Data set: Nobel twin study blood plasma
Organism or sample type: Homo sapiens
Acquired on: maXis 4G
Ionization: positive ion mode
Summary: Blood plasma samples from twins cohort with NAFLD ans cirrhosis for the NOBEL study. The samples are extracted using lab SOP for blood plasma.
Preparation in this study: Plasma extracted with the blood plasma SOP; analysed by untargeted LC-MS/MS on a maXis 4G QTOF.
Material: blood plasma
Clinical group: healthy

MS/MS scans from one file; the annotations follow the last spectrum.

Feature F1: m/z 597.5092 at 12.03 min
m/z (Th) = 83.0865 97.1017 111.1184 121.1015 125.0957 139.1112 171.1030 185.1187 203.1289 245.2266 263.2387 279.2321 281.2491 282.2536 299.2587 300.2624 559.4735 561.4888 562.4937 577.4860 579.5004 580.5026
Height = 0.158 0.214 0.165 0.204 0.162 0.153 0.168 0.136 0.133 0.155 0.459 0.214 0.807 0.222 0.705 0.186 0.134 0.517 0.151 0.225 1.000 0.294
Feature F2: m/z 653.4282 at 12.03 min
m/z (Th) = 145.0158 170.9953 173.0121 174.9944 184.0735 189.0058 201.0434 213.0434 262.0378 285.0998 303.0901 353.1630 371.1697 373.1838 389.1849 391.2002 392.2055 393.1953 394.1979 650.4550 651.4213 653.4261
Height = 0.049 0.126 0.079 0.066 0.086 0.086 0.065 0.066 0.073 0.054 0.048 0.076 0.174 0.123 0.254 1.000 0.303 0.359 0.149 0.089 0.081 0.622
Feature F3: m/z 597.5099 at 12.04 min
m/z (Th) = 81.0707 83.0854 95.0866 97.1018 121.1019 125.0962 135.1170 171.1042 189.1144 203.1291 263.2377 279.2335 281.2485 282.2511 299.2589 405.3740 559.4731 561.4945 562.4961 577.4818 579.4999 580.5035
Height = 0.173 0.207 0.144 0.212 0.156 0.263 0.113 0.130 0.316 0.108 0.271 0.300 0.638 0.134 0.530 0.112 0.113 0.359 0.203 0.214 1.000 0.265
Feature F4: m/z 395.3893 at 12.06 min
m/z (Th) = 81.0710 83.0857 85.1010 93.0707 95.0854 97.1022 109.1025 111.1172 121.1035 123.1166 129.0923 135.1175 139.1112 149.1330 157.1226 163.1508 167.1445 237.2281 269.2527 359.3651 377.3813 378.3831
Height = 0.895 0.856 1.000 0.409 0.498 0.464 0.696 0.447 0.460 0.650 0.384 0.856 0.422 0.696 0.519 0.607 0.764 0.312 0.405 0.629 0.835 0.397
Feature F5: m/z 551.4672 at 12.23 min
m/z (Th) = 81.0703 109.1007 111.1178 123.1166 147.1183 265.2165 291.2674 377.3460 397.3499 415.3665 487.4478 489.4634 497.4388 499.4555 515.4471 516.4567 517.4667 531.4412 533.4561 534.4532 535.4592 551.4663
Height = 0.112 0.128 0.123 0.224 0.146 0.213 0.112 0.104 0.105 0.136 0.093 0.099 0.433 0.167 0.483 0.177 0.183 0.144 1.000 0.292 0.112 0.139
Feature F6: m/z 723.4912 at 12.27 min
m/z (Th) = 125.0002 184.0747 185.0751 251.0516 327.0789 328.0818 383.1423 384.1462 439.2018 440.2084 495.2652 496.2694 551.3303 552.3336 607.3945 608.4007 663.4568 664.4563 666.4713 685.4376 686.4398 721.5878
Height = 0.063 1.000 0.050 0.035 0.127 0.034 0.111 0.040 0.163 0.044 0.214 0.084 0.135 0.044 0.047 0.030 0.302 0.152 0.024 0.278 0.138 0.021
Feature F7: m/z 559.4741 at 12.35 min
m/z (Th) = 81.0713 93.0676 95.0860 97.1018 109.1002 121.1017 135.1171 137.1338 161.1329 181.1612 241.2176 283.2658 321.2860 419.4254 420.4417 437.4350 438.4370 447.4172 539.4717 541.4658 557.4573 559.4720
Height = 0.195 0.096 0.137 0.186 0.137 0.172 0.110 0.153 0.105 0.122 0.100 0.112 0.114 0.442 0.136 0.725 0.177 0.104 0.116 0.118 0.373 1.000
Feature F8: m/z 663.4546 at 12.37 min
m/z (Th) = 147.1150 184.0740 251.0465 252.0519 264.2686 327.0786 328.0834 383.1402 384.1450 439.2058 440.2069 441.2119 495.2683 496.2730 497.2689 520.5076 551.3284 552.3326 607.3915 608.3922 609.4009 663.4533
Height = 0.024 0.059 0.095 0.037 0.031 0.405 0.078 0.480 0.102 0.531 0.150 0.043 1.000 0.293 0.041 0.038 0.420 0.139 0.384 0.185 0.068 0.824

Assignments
F1 (597.5092): Ion formula probably C36H69O6+. Confidence 0.80.
Assigned peaks: 83.0865 C6H11+ | 97.1017 C7H13+ | 121.1015 C9H13+ | 125.0957 C8H13O+ | 171.1030 C9H15O3+ | 185.1187 C10H17O3+ | 203.1289 C10H19O4+ | 245.2266 C18H29+ | 263.2387 C18H31O+ | 279.2321 C18H31O2+ | 281.2491 C18H33O2+ | 299.2587 C18H35O3+ | 561.4888 C36H65O4+ loss of 2 H2O | 579.5004 C36H67O5+ loss of H2O
F2 (653.4282): Unknown.
F3 (597.5099): Ion formula probably C36H69O6+.
Assigned peaks: 81.0707 C6H9+ | 83.0854 C6H11+ | 95.0866 C7H11+ | 97.1018 C7H13+ | 121.1019 C9H13+ | 125.0962 C8H13O+ | 135.1170 C10H15+ | 203.1291 C10H19O4+ | 263.2377 C18H31O+ | 279.2335 C18H31O2+ | 281.2485 C18H33O2+ | 299.2589 C18H35O3+ | 405.3740 C27H49O2+ | 562.4961 C36H66O4+• | 579.4999 C36H67O5+ loss of H2O
F4 (395.3893): Ion formula probably C26H51O2+.
Assigned peaks: 81.0710 C6H9+ | 83.0857 C6H11+ | 85.1010 C6H13+ | 93.0707 C7H9+ | 95.0854 C7H11+ | 97.1022 C7H13+ | 109.1025 C8H13+ | 111.1172 C8H15+ | 123.1166 C9H15+ | 129.0923 C7H13O2+ | 135.1175 C10H15+ | 149.1330 C11H17+ | 157.1226 C9H17O2+ | 167.1445 C11H19O+ | 377.3813 C26H49O+ loss of H2O
F5 (551.4672): Ion formula probably C34H63O5+. Confidence 0.79.
Assigned peaks: 81.0703 C6H9+ | 109.1007 C8H13+ | 111.1178 C8H15+ | 123.1166 C9H15+ | 147.1183 C11H15+ | 265.2165 C17H29O2+ | 497.4388 C34H57O2+ loss of 3 H2O | 515.4471 C34H59O3+ loss of 2 H2O | 516.4567 C34H60O3+• | 533.4561 C34H61O4+ loss of H2O | 551.4663 C34H63O5+ (precursor)
F6 (723.4912): No annotation.
F7 (559.4741): Ion formula probably C36H63O4+.
Assigned peaks: 95.0860 C7H11+ | 97.1018 C7H13+ | 121.1017 C9H13+ | 135.1171 C10H15+ | 137.1338 C10H17+ | 161.1329 C12H17+ | 241.2176 C15H29O2+ | 283.2658 C18H35O2+ | 419.4254 C29H55O+ | 437.4350 C29H57O2+ | 541.4658 C36H61O3+ loss of H2O | 559.4720 C36H63O4+ (precursor)
F8 (663.4546): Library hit: Tris(2,4-di-tert-butylphenyl)phosphate; C42H63O4P; [M+H]+; CC(C)(C)c1ccc(OP(=O)(Oc2ccc(C(C)(C)C)cc2C(C)(C)C)Oc2ccc(C(C)(C)C)cc2C(C)(C)C)c(C(C)(C)C)c1. Belongs to Organic phosphoric acids and derivatives.
Assigned peaks: 327.0786 C18H16O4P+ | 383.1402 C22H24O4P+ | 439.2058 C26H32O4P+ | 495.2683 C30H40O4P+ | 551.3284 C34H48O4P+ | 607.3915 C38H56O4P+ loss of C4H8 | 663.4533 C42H64O4P+ (precursor)
